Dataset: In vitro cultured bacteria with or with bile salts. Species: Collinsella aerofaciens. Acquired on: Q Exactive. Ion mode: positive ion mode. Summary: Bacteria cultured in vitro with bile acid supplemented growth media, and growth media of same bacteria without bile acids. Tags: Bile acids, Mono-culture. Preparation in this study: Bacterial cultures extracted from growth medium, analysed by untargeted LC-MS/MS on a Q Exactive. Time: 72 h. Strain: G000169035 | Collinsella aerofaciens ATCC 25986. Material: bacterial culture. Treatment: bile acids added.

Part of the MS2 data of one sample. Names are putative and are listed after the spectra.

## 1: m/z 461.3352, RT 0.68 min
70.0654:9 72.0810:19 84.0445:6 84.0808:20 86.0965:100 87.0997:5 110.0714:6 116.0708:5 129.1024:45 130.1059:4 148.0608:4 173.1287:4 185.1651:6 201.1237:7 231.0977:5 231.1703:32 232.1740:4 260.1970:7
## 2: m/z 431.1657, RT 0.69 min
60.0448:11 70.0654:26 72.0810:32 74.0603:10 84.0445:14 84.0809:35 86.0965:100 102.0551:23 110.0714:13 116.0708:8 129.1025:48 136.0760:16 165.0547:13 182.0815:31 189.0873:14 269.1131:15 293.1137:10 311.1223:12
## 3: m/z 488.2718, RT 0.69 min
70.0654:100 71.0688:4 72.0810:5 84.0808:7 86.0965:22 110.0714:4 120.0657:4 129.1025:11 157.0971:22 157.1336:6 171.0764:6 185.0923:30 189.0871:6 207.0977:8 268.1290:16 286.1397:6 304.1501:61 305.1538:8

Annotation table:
1 (461.3352): The ion is C22H45N4O6+. Likely class: Carboxylic acids and derivatives.
Chance of each structure for C11H22N2O3 [2M+H]+: H-Ile-Val-OH, CCC(C)C(N)C(=O)NC(C(=O)O)C(C)C 0.24 | Leucylvaline, CC(C)CC(N)C(=O)NC(C(=O)O)C(C)C 0.12 | something else 0.64
2 (431.1657): C18H27N2O10+; most likely C18H26N2O10 as [M+H]+. No structure assigned. Likely class: Carboxylic acids and derivatives. Confidence 0.94.
3 (488.2718): C21H38N5O8+; most likely C21H37N5O8 as [M+H]+. No structure assigned. Likely class: Polypeptides.
Chance of each structure for C21H37N5O8 [M+H]+: CC(C)CC(N)C(=O)NC(C)C(=O)N1CCCC1C(=O)NC(CO)C(=O)NC(C(=O)O)C(C)O 0.07 | CC(C)CC(NC(=O)C(C)N)C(=O)N1CCCC1C(=O)NC(CO)C(=O)NC(C(=O)O)C(C)O (in silico) 0.03 | something else 0.90
